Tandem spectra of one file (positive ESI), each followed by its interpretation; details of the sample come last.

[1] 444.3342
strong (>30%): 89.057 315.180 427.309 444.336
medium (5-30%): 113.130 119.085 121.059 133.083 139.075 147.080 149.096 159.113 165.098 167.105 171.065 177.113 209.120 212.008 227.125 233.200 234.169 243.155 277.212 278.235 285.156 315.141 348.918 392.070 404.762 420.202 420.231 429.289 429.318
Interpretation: No annotation. Observed at 8.7 min.

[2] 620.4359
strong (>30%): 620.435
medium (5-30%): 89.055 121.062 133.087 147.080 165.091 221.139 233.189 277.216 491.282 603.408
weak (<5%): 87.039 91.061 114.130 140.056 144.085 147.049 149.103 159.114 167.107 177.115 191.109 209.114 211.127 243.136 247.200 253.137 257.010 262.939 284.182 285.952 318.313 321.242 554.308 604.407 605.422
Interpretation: Composition C32H62NO10+; not identified further. Likely class: Benzene and substituted derivatives. (p = 0.99). Observed at 8.9 min.
Peak assignments: m/z 620.435 precursor | m/z 604.407 C31H58NO10+ (loss of CH4) | m/z 603.408 C32H59O10+ (loss of NH3) | m/z 491.282 C24H43O10+ (loss of C8H19N) | m/z 321.242 C20H33O3+ | m/z 318.313 C22H40N+ | m/z 284.182 C15H26NO4+ | m/z 277.216 C18H29O2+ | m/z 243.136 C16H19O2+ | m/z 221.139 C10H21O5+ | m/z 167.107 C10H15O2+ | m/z 147.080 C10H11O+

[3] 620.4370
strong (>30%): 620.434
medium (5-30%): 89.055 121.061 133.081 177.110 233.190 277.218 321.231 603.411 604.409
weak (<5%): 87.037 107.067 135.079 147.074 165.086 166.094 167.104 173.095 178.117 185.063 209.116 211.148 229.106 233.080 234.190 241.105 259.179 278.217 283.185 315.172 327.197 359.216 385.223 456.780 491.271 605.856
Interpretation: Composition C32H62NO10+; not identified further. Likely class: Benzene and substituted derivatives. (p = 0.99). Observed at 9.0 min.
Peak assignments: m/z 620.434 precursor | m/z 604.409 C31H58NO10+ (loss of CH4) | m/z 603.411 C32H59O10+ (loss of NH3) | m/z 315.172 C23H23O+ | m/z 277.218 C18H29O2+ | m/z 241.105 C12H17O5+ | m/z 233.080 C13H13O4+ | m/z 229.106 C11H17O5+ | m/z 211.148 C16H19+ | m/z 209.116 C12H17O3+ | m/z 173.095 C12H13O+ | m/z 135.079 C9H11O+

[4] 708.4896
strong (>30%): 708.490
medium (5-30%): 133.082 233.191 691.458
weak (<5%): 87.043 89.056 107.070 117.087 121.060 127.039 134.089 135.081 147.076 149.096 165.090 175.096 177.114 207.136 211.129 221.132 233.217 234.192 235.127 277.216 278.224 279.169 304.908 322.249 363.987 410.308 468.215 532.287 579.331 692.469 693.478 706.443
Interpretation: Composition C36H70NO12+; not identified further. (p = 0.98). Observed at 9.2 min.
Peak assignments: m/z 708.490 precursor | m/z 691.458 C36H67O12+ (loss of NH3) | m/z 579.331 C28H51O12+ (loss of C8H19N) | m/z 410.308 C20H44NO7+ | m/z 277.216 C18H29O2+ | m/z 221.132 C17H17+ | m/z 207.136 C13H19O2+ | m/z 175.096 C8H15O4+ | m/z 149.096 C10H13O+ | m/z 135.081 C9H11O+ | m/z 127.039 C6H7O3+ | m/z 107.070 C4H11O3+ | m/z 87.043 C4H7O2+

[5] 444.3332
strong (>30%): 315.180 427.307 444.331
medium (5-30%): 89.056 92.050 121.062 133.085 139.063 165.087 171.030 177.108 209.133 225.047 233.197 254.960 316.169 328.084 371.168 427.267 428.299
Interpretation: Composition C24H46NO6+; not identified further. Likely class: Benzene and substituted derivatives. (p = 1.00). Observed at 9.2 min.
Peak assignments: m/z 444.331 precursor | m/z 428.299 C23H42NO6+ (loss of CH4) | m/z 427.307 C24H43O6+ (loss of NH3) | m/z 315.180 C16H27O6+ (loss of C8H19N) | m/z 209.133 C16H17+

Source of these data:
Instrument: maXis 4G
Sample: run type: blank
Dataset: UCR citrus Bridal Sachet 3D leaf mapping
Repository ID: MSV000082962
